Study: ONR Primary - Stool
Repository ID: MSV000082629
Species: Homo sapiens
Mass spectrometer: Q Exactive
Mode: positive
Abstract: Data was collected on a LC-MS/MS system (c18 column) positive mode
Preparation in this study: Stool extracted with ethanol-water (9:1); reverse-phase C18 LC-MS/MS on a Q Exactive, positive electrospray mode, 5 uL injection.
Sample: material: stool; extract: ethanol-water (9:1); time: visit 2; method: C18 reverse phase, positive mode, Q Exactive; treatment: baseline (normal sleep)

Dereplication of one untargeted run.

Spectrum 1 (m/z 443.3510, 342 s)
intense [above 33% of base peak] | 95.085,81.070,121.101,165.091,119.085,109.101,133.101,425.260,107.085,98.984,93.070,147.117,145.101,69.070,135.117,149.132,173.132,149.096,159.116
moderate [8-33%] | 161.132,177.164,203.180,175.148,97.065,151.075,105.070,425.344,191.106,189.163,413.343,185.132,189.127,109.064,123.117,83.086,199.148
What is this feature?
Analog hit: 11-oxo-alpha-amyrin | CC1CCC2(C)CCC3(C)C(=CC(=O)C4C5(C)CCC(O)C(C)(C)C5CCC43C)C2C1C | [M+H]+ | delta +1.9793 | +O -CH2. Formula C29H46O3, [M+H]+. The formula is firmer than the structure.

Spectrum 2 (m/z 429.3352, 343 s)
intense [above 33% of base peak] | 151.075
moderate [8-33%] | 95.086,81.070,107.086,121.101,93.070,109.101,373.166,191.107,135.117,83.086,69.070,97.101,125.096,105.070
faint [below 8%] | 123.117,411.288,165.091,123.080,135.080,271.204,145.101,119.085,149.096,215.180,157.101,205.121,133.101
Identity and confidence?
Composition C28H45O3+; not identified further. Likely class: Prenol lipids.
Chance of each structure for C28H44O3 [M+H]+: CC(C)=CCCC(C)=CCCC(C)=CCCC(C)(O)CCc1cc(O)c(C)c(C)c1O 0.06; CC(C)=CCCC(C)=CCCC(C)=CCCC(C)(O)CCc1c(C)c(O)cc(C)c1O 0.04; none of these 0.90

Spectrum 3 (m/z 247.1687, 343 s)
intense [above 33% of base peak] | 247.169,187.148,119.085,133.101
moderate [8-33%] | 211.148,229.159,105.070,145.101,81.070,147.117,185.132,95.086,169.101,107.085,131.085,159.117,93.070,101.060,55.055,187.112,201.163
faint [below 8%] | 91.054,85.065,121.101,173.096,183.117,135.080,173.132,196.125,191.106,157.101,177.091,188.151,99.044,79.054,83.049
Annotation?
Composition C16H23O2+; not identified further.

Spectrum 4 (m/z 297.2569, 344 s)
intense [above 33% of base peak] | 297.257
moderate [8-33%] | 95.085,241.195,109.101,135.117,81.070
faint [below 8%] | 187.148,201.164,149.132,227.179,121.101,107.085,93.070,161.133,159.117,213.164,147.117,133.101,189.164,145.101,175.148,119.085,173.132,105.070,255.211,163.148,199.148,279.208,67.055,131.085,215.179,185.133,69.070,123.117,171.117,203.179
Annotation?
Composition C22H33+; not identified further.

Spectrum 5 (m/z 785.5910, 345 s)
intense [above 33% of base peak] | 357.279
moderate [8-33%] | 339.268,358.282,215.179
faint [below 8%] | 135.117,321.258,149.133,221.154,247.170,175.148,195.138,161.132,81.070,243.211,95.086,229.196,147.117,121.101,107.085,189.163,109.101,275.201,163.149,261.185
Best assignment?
Composition C48H81O8+; not identified further.
Chance of each structure for C24H40O4 [2M+H]+: Deoxycholic acid, CC(CCC(=O)O)C1CCC2C3CCC4CC(O)CCC4(C)C3CC(O)C12C 0.30; ChenoDeoxyCholic acid, CC(CCC(=O)O)C1CCC2C3C(O)CC4CC(O)CCC4(C)C3CCC12C 0.13; Hyodeoxycholic acid, CC(CCC(=O)O)C1CCC2C3CC(O)C4CC(O)CCC4(C)C3CCC12C 0.05; CC(CCC(=O)O)C1CCC2C3CCC4CC(O)CCC4(C)C3C(O)CC12C 0.04; 1beta,3alpha-Dihydroxy-5beta-cholan-24-oic Acid, CC(CCC(=O)O)C1CCC2C3CCC4CC(O)CC(O)C4(C)C3CCC12C 0.03; none of these 0.45

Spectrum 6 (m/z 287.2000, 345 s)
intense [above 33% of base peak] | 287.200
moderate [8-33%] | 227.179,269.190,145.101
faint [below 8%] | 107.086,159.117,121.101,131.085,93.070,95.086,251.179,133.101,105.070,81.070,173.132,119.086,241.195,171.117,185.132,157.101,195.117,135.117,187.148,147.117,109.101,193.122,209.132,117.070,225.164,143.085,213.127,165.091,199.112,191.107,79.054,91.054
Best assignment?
Composition C19H27O2+; not identified further.

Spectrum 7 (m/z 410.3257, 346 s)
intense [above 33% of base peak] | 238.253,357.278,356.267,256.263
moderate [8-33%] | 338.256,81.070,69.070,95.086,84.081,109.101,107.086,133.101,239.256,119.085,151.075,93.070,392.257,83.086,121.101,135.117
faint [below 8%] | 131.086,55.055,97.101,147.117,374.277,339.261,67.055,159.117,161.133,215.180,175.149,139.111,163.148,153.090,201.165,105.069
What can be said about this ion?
Composition C24H44NO4+; not identified further.

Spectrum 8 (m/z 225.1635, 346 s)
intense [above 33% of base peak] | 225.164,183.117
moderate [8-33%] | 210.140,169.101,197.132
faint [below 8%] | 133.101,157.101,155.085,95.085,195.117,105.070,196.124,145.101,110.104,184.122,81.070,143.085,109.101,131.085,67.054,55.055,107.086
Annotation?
Composition C17H21+; not identified further.
